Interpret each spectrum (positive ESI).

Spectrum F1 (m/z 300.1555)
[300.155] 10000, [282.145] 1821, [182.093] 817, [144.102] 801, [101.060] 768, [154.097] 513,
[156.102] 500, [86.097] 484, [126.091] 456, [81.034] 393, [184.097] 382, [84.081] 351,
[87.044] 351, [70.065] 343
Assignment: Tentative composition C13H22N3O5+. Confidence 0.75. It comes off at 0.7 min.
Peak assignments: 70.065 C4H8N+; 81.034 C5H5O+; 84.081 C5H10N+; 86.097 C5H12N+; 87.044 C4H7O2+; 101.060 C5H9O2+; 126.091 C7H12NO+; 144.102 C7H14NO2+; 154.097 C7H12N3O+; 156.102 C8H14NO2+; 182.093 C8H12N3O2+; 184.097 C9H14NO3+; 282.145 C13H20N3O4+ loss of H2O; 300.155 C13H22N3O5+ precursor

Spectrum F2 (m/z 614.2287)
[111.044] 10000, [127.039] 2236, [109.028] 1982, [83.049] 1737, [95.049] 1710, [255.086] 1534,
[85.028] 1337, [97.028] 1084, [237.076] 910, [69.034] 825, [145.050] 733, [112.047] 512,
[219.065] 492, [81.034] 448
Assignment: Ion formula C24H40NO17+; adduct and structure open. Confidence 1.00. It comes off at 0.8 min.
Peak assignments: 69.034 C4H5O+; 81.034 C5H5O+; 83.049 C5H7O+; 85.028 C4H5O2+; 95.049 C6H7O+; 97.028 C5H5O2+; 109.028 C6H5O2+; 111.044 C6H7O2+; 127.039 C6H7O3+; 145.050 C6H9O4+; 219.065 C12H11O4+; 237.076 C12H13O5+; 255.086 C12H15O6+

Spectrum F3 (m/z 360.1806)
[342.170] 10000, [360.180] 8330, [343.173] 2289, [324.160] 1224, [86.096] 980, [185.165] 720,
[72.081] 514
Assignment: C20H26NO5+; most likely C20H25NO5 as [M+H]+. No structure assigned. Confidence 0.95. It comes off at 0.8 min.
Ranked candidates for C20H25NO5 [M+H]+: 8% O=C1CCC2(O)C3CC4C=CC(O)=C5OC1(O)C2(CCN3CC1CC1)C54; 5% Oc1ccc2c3c1OC1C(O)CCC4(O)C(C2O)N(CC2CC2)CCC314 (in silico); 87% none of these
Peak assignments: 72.081 C4H10N+; 86.096 C5H12N+; 324.160 C20H22NO3+ loss of 2 H2O; 342.170 C20H24NO4+ loss of H2O; 360.180 C20H26NO5+ precursor

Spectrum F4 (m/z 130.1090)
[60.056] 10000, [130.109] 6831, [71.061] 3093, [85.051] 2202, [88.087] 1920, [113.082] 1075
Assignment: Ion formula C4H12N5+; adduct and structure open. Class: Organonitrogen compounds. Confidence 1.00. It comes off at 0.8 min.
Peak assignments: 71.061 C3H7N2+ loss of CH5N3; 88.087 C3H10N3+ loss of CH2N2; 113.082 C4H9N4+ loss of NH3; 130.109 C4H12N5+ precursor

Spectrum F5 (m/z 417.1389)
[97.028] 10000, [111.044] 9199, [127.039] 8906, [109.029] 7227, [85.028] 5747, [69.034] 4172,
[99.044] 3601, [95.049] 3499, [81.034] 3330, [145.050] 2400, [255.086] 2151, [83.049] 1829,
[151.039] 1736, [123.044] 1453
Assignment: Ion formula C18H25O11+; adduct and structure open. Confidence 0.99. It comes off at 0.8 min.
Peak assignments: 69.034 C4H5O+; 81.034 C5H5O+; 83.049 C5H7O+; 85.028 C4H5O2+; 95.049 C6H7O+; 97.028 C5H5O2+; 99.044 C5H7O2+; 109.029 C6H5O2+; 111.044 C6H7O2+; 123.044 C7H7O2+; 127.039 C6H7O3+; 145.050 C6H9O4+; 151.039 C8H7O3+; 255.086 C12H15O6+

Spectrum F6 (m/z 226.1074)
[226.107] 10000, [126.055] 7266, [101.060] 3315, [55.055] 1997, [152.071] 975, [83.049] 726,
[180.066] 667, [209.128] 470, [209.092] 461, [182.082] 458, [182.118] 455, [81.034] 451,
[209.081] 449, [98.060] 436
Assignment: Ion formula C11H16NO4+; adduct and structure open. Confidence 1.00. It comes off at 0.9 min.
Peak assignments: 55.055 C4H7+; 81.034 C5H5O+; 83.049 C5H7O+; 98.060 C5H8NO+; 101.060 C5H9O2+; 126.055 C6H8NO2+; 152.071 C8H10NO2+ loss of C3H6O2; 180.066 C9H10NO3+ loss of C2H6O; 182.082 C9H12NO3+ loss of C2H4O; 182.118 C10H16NO2+ loss of CO2; 209.081 C11H13O4+ loss of NH3; 226.107 C11H16NO4+ precursor

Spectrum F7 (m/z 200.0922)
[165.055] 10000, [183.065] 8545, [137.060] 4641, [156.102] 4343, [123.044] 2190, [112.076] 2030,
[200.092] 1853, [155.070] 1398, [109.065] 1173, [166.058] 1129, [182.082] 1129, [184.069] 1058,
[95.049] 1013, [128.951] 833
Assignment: Ion formula C9H14NO4+; adduct and structure open. Confidence 0.95. It comes off at 0.9 min.
Peak assignments: 95.049 C6H7O+; 109.065 C7H9O+ loss of C2H5NO3; 112.076 C6H10NO+ loss of C3H4O3; 123.044 C7H7O2+ loss of C2H7NO2; 137.060 C8H9O2+ loss of CH5NO2; 155.070 C8H11O3+ loss of CH3NO; 156.102 C8H14NO2+ loss of CO2; 165.055 C9H9O3+ loss of H2O + NH3; 182.082 C9H12NO3+ loss of H2O; 183.065 C9H11O4+ loss of NH3; 200.092 C9H14NO4+ precursor

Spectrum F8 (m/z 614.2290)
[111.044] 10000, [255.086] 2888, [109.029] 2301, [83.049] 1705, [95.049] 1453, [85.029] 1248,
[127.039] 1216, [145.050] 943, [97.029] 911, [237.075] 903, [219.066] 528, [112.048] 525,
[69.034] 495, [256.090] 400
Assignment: Ion formula C24H40NO17+; adduct and structure open. Confidence 1.00. It comes off at 0.9 min.
Peak assignments: 69.034 C4H5O+; 83.049 C5H7O+; 85.029 C4H5O2+; 95.049 C6H7O+; 97.029 C5H5O2+; 109.029 C6H5O2+; 111.044 C6H7O2+; 127.039 C6H7O3+; 145.050 C6H9O4+; 219.066 C12H11O4+; 237.075 C12H13O5+; 255.086 C12H15O6+

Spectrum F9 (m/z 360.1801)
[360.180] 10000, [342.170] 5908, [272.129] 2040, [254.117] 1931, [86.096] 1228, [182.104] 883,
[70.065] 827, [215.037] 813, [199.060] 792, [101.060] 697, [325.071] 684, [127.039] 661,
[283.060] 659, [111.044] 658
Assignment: C20H26NO5+; most likely C20H25NO5 as [M+H]+. No structure assigned. Confidence 0.94. It comes off at 1.0 min.
Ranked candidates for C20H25NO5 [M+H]+: 4% Oc1ccc2c3c1OC1C(O)CCC4(O)C(C2)N(CC2(O)CC2)CCC314 (in silico); 3% CCCC(=O)OC1CCC2(O)C3Cc4ccc(O)c5c4C2(CCN3)C1O5 (in silico); 3% CCCC(=O)OC1CCC23CC(O)N(Cc4cc5c(cc42)OCO5)C3C1 (in silico); 90% none of these
Peak assignments: 70.065 C4H8N+; 86.096 C5H12N+; 101.060 C5H9O2+; 111.044 C6H7O2+; 127.039 C6H7O3+; 199.060 C9H11O5+; 254.117 C16H16NO2+; 272.129 C16H18NO3+ loss of C4H8O2; 342.170 C20H24NO4+ loss of H2O; 360.180 C20H26NO5+ precursor

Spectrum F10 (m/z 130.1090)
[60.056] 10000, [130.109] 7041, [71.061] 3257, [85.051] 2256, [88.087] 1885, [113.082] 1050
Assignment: Ion formula C4H12N5+; adduct and structure open. Class: Organonitrogen compounds. Confidence 1.00. It comes off at 1.0 min.
Peak assignments: 71.061 C3H7N2+ loss of CH5N3; 88.087 C3H10N3+ loss of CH2N2; 113.082 C4H9N4+ loss of NH3; 130.109 C4H12N5+ precursor

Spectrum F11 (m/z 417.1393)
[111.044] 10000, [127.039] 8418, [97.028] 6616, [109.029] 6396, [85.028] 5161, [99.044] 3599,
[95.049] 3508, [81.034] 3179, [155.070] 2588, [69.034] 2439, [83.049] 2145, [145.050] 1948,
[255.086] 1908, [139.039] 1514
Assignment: Formula only (level 4): ion C18H25O11+; adduct uncertain. It comes off at 1.0 min.
Peak assignments: 69.034 C4H5O+; 81.034 C5H5O+; 83.049 C5H7O+; 85.028 C4H5O2+; 95.049 C6H7O+; 97.028 C5H5O2+; 99.044 C5H7O2+; 109.029 C6H5O2+; 111.044 C6H7O2+; 127.039 C6H7O3+; 139.039 C7H7O3+; 145.050 C6H9O4+; 155.070 C8H11O3+; 255.086 C12H15O6+

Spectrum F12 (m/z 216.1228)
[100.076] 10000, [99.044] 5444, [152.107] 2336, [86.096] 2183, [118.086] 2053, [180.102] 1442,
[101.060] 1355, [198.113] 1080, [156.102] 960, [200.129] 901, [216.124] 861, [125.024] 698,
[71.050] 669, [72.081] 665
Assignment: Ion formula C10H18NO4+; adduct and structure open. Confidence 1.00. It comes off at 1.1 min.
Peak assignments: 71.050 C4H7O+; 72.081 C4H10N+; 86.096 C5H12N+; 99.044 C5H7O2+; 100.076 C5H10NO+; 101.060 C5H9O2+; 118.086 C5H12NO2+ loss of C5H6O2; 152.107 C9H14NO+ loss of CH2O2 + H2O; 156.102 C8H14NO2+ loss of C2H4O2; 180.102 C10H14NO2+ loss of 2 H2O; 198.113 C10H16NO3+ loss of H2O; 216.124 C10H18NO4+ precursor

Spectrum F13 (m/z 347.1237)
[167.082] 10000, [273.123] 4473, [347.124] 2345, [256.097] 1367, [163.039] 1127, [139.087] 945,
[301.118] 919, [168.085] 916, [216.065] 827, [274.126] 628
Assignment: C17H19N2O6+; most likely C17H18N2O6 as [M+H]+. No structure assigned. Confidence 0.96. It comes off at 1.1 min.
Peak assignments: 139.087 C7H11N2O+; 163.039 C9H7O3+; 167.082 C8H11N2O2+; 216.065 C12H10NO3+; 256.097 C15H14NO3+ loss of C2H5NO3; 273.123 C15H17N2O3+ loss of C2H2O3; 301.118 C16H17N2O4+ loss of CH2O2; 347.124 C17H19N2O6+ precursor

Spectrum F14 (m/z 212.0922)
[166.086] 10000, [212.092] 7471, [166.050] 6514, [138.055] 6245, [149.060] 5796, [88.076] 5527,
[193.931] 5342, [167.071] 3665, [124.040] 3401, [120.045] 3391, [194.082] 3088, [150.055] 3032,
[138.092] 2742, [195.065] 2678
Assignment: C10H14NO4+; most likely C10H13NO4 as [M+H]+. No structure assigned. Confidence 0.85. It comes off at 1.1 min.
Peak assignments: 88.076 C4H10NO+; 120.045 C7H6NO+ loss of C3H8O3; 124.040 C6H6NO2+ loss of C4H8O2; 138.055 C7H8NO2+ loss of C3H6O2; 138.092 C8H12NO+ loss of C2H2O3; 149.060 C9H9O2+ loss of CH5NO2; 150.055 C8H8NO2+ loss of C2H6O2; 166.050 C8H8NO3+ loss of C2H6O; 166.086 C9H12NO2+ loss of CH2O2; 167.071 C9H11O3+ loss of CH3NO; 194.082 C10H12NO3+ loss of H2O; 195.065 C10H11O4+ loss of NH3; 212.092 C10H14NO4+ precursor

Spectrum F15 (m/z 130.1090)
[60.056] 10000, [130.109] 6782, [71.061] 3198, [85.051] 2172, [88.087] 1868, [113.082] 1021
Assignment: Ion formula C4H12N5+; adduct and structure open. Class: Organonitrogen compounds. Confidence 1.00. It comes off at 1.1 min.
Peak assignments: 71.061 C3H7N2+ loss of CH5N3; 88.087 C3H10N3+ loss of CH2N2; 113.082 C4H9N4+ loss of NH3; 130.109 C4H12N5+ precursor

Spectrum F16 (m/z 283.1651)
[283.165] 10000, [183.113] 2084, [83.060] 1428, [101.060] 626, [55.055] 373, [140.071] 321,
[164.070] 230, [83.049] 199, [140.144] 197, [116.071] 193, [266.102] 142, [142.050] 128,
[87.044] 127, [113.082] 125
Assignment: Tentative composition C14H23N2O4+. Confidence 0.64. It comes off at 1.1 min.
Peak assignments: 55.055 C4H7+; 83.049 C5H7O+; 83.060 C4H7N2+; 87.044 C4H7O2+; 101.060 C5H9O2+; 116.071 C5H10NO2+; 140.071 C7H10NO2+; 140.144 C9H18N+; 142.050 C6H8NO3+; 164.070 C9H10NO2+; 183.113 C9H15N2O2+; 283.165 C14H23N2O4+ precursor

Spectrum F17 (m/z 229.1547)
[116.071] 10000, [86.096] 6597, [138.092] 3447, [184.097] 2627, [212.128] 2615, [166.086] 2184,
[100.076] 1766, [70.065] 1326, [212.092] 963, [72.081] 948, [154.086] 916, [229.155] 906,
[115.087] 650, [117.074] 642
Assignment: C11H21N2O3+; most likely C11H20N2O3 as [M+H]+. No structure assigned. Class: Carboxylic acids and derivatives. Confidence 0.96. It comes off at 1.2 min.
Ranked candidates for C11H20N2O3 [M+H]+: 9% H-Ile-Pro-OH, CCC(C)C(N)C(=O)N1CCCC1C(=O)O; 7% Leucylproline, CC(C)CC(N)C(=O)N1CCCC1C(=O)O; 4% 1-[(2S)-2-aminohexanoyl]pyrrolidine-2-carboxylic acid, CCCCC(N)C(=O)N1CCCC1C(=O)O; 80% none of these
Peak assignments: 70.065 C4H8N+; 72.081 C4H10N+; 86.096 C5H12N+; 100.076 C5H10NO+; 115.087 C5H11N2O+; 116.071 C5H10NO2+; 138.092 C8H12NO+ loss of C3H9NO2; 154.086 C8H12NO2+ loss of C3H9NO; 166.086 C9H12NO2+ loss of C2H9NO; 184.097 C9H14NO3+ loss of C2H7N; 212.128 C11H18NO3+ loss of NH3; 229.155 C11H21N2O3+ precursor

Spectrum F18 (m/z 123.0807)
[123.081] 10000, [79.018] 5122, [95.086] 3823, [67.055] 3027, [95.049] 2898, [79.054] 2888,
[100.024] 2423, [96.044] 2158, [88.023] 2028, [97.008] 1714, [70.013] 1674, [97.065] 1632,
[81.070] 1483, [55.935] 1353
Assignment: C8H11O+; most likely C8H10O as [M+H]+. No structure assigned. Confidence 0.92. It comes off at 1.2 min.
Peak assignments: 67.055 C5H7+ loss of C3H4O; 79.018 C5H3O+ loss of C3H8; 79.054 C6H7+ loss of C2H4O; 81.070 C6H9+ loss of C2H2O; 95.049 C6H7O+ loss of C2H4; 95.086 C7H11+ loss of CO; 97.065 C6H9O+ loss of C2H2; 123.081 C8H11O+ precursor

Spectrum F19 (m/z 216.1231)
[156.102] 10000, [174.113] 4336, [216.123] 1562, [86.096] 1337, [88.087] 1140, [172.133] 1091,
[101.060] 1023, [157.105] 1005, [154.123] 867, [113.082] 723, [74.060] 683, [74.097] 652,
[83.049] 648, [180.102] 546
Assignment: C10H18NO4+; most likely C10H17NO4 as [M+H]+. No structure assigned. Confidence 0.72. It comes off at 1.3 min.
Peak assignments: 74.060 C3H8NO+; 74.097 C4H12N+; 83.049 C5H7O+; 86.096 C5H12N+; 101.060 C5H9O2+; 154.123 C9H16NO+ loss of CH2O3; 156.102 C8H14NO2+ loss of C2H4O2; 172.133 C9H18NO2+ loss of CO2; 174.113 C8H16NO3+ loss of C2H2O; 180.102 C10H14NO2+ loss of 2 H2O; 216.123 C10H18NO4+ precursor

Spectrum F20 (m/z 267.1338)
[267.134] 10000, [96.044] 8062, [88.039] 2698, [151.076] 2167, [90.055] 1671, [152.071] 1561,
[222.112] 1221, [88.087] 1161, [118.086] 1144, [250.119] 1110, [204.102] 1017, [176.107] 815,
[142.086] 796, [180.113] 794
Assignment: Tentative composition C13H19N2O4+. Confidence 0.78. It comes off at 1.3 min.
Peak assignments: 88.039 C3H6NO2+; 90.055 C3H8NO2+; 96.044 C5H6NO+; 118.086 C5H12NO2+; 142.086 C7H12NO2+; 151.076 C9H11O2+; 152.071 C8H10NO2+; 176.107 C11H14NO+ loss of C2H5NO3; 204.102 C12H14NO2+ loss of CH5NO2; 222.112 C12H16NO3+ loss of CH3NO; 267.134 C13H19N2O4+ precursor

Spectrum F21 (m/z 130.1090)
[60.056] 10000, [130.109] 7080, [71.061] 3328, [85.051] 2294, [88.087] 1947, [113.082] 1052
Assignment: Ion formula C4H12N5+; adduct and structure open. Class: Organonitrogen compounds. Confidence 1.00. It comes off at 1.3 min.
Peak assignments: 71.061 C3H7N2+ loss of CH5N3; 88.087 C3H10N3+ loss of CH2N2; 113.082 C4H9N4+ loss of NH3; 130.109 C4H12N5+ precursor

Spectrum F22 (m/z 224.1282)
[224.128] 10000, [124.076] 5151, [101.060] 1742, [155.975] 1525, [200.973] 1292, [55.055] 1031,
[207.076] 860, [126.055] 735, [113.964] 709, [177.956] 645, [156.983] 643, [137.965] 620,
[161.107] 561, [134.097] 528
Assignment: Ion formula C12H18NO3+; adduct and structure open. Confidence 0.99. It comes off at 1.4 min.
Peak assignments: 55.055 C4H7+; 101.060 C5H9O2+; 124.076 C7H10NO+; 126.055 C6H8NO2+ loss of C6H10O; 134.097 C9H12N+ loss of C3H6O3; 224.128 C12H18NO3+ precursor

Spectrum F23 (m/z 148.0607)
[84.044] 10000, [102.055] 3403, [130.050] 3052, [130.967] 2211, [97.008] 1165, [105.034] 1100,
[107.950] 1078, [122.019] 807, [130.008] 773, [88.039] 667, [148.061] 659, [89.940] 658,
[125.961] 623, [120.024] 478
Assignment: [M+H]+ of C5H9NO4: glutamic acid, NC(CCC(=O)O)C(=O)O. Class: Carboxylic acids and derivatives. Confidence 0.93. It comes off at 1.4 min.
Ranked candidates for C5H9NO4 [M+H]+: 93% glutamic acid, NC(CCC(=O)O)C(=O)O; 7% none of these
Peak assignments: 84.044 C4H6NO+ loss of CH2O2 + H2O; 88.039 C3H6NO2+ loss of C2H4O2; 102.055 C4H8NO2+ loss of CH2O2; 130.050 C5H8NO3+ loss of H2O; 148.061 C5H10NO4+ precursor

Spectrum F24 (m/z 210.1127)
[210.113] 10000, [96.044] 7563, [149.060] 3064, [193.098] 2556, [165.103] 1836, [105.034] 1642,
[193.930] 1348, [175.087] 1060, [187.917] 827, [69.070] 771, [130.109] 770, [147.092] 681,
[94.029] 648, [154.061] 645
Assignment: Ion formula C11H16NO3+; adduct and structure open. Confidence 0.93. It comes off at 1.5 min.
Peak assignments: 69.070 C5H9+; 94.029 C5H4NO+; 96.044 C5H6NO+; 105.034 C7H5O+; 149.060 C9H9O2+ loss of C2H7NO; 210.113 C11H16NO3+ precursor

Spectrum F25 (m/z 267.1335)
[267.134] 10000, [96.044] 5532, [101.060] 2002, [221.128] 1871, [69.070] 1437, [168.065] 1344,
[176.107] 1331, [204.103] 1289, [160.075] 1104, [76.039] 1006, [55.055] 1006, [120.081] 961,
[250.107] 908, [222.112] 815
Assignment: C13H19N2O4+; most likely C13H18N2O4 as [M+H]+. No structure assigned. Confidence 0.80. It comes off at 1.5 min.
Peak assignments: 55.055 C4H7+; 69.070 C5H9+; 76.039 C2H6NO2+; 96.044 C5H6NO+; 101.060 C5H9O2+; 120.081 C8H10N+; 160.075 C10H10NO+; 168.065 C8H10NO3+ loss of C5H9NO; 176.107 C11H14NO+ loss of C2H5NO3; 204.103 C12H14NO2+ loss of CH5NO2; 221.128 C12H17N2O2+ loss of CH2O2; 222.112 C12H16NO3+ loss of CH3NO; 250.107 C13H16NO4+ loss of NH3; 267.134 C13H19N2O4+ precursor

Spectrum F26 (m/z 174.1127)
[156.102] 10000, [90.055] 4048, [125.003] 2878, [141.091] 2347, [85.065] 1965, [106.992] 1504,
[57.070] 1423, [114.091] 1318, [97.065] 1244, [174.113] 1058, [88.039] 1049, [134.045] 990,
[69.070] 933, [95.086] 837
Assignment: C8H16NO3+; most likely C8H15NO3 as [M+H]+. No structure assigned. Confidence 0.74. It comes off at 1.5 min.
Peak assignments: 57.070 C4H9+; 69.070 C5H9+; 85.065 C5H9O+ loss of C3H7NO2; 88.039 C3H6NO2+ loss of C5H10O; 90.055 C3H8NO2+ loss of C5H8O; 95.086 C7H11+ loss of CH5NO3; 97.065 C6H9O+ loss of C2H7NO2; 114.091 C6H12NO+ loss of C2H4O2; 156.102 C8H14NO2+ loss of H2O; 174.113 C8H16NO3+ precursor

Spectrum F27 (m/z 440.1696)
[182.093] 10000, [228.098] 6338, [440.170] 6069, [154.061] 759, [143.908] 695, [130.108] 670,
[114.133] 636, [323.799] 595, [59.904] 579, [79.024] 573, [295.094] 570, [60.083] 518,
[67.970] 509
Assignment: Not annotated. It comes off at 1.6 min.

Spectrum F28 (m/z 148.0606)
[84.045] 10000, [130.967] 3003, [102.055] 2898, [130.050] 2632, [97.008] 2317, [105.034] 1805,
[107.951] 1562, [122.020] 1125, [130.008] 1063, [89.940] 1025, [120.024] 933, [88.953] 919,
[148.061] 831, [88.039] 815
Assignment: [M+H]+ of C5H9NO4: glutamic acid, NC(CCC(=O)O)C(=O)O. Class: Carboxylic acids and derivatives. Confidence 0.93. It comes off at 1.6 min.
Ranked candidates for C5H9NO4 [M+H]+: 93% glutamic acid, NC(CCC(=O)O)C(=O)O; 7% none of these
Peak assignments: 84.045 C4H6NO+ loss of CH2O2 + H2O; 88.039 C3H6NO2+ loss of C2H4O2; 102.055 C4H8NO2+ loss of CH2O2; 130.050 C5H8NO3+ loss of H2O; 148.061 C5H10NO4+ precursor

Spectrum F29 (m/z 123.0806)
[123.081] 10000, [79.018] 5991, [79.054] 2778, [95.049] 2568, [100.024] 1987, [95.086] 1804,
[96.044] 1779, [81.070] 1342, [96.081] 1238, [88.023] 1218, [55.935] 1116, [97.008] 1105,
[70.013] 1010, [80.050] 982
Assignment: C8H11O+; most likely C8H10O as [M+H]+. No structure assigned. Confidence 0.92. It comes off at 1.6 min.
Peak assignments: 79.018 C5H3O+ loss of C3H8; 79.054 C6H7+ loss of C2H4O; 81.070 C6H9+ loss of C2H2O; 95.049 C6H7O+ loss of C2H4; 95.086 C7H11+ loss of CO; 123.081 C8H11O+ precursor

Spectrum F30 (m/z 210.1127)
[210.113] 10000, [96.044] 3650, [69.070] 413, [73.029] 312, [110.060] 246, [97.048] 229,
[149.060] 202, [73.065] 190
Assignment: Tentative composition C11H16NO3+. Confidence 0.58. It comes off at 1.7 min.
Peak assignments: 69.070 C5H9+; 73.029 C3H5O2+; 73.065 C4H9O+; 96.044 C5H6NO+; 110.060 C6H8NO+; 149.060 C9H9O2+ loss of C2H7NO; 210.113 C11H16NO3+ precursor

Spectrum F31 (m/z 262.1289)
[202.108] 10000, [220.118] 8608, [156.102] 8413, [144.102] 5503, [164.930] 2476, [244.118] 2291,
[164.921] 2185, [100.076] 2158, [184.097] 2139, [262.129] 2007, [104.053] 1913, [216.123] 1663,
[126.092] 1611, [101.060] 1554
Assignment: C11H20NO6+; most likely C11H19NO6 as [M+H]+. No structure assigned. Class: Carboxylic acids and derivatives. Confidence 0.96. It comes off at 1.7 min.
Peak assignments: 100.076 C5H10NO+; 101.060 C5H9O2+; 126.092 C7H12NO+; 144.102 C7H14NO2+; 156.102 C8H14NO2+; 184.097 C9H14NO3+ loss of C2H6O3; 202.108 C9H16NO4+ loss of C2H4O2; 216.123 C10H18NO4+ loss of CH2O2; 220.118 C9H18NO5+ loss of C2H2O; 244.118 C11H18NO5+ loss of H2O; 262.129 C11H20NO6+ precursor

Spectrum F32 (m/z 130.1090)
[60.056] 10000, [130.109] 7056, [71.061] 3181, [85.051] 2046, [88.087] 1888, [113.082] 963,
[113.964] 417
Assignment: Ion formula C4H12N5+; adduct and structure open. Class: Organonitrogen compounds. Confidence 1.00. It comes off at 1.7 min.
Peak assignments: 71.061 C3H7N2+ loss of CH5N3; 88.087 C3H10N3+ loss of CH2N2; 113.082 C4H9N4+ loss of NH3; 130.109 C4H12N5+ precursor

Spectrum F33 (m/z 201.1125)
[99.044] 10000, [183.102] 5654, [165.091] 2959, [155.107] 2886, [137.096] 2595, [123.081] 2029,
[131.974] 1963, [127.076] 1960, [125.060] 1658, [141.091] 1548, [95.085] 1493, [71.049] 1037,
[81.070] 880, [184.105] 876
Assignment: Ion formula C10H17O4+; adduct and structure open. Confidence 1.00. It comes off at 1.8 min.
Peak assignments: 71.049 C4H7O+; 81.070 C6H9+; 95.085 C7H11+; 99.044 C5H7O2+; 123.081 C8H11O+ loss of C2H6O3; 125.060 C7H9O2+ loss of C3H8O2; 127.076 C7H11O2+ loss of C3H6O2; 137.096 C9H13O+ loss of CH2O2 + H2O; 141.091 C8H13O2+ loss of C2H4O2; 155.107 C9H15O2+ loss of CH2O2; 165.091 C10H13O2+ loss of 2 H2O; 183.102 C10H15O3+ loss of H2O

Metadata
Organism: Homo sapiens
Instrument: Q Exactive
Run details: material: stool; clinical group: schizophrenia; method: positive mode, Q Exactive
Study: Schizophrenia and aging study
Accession: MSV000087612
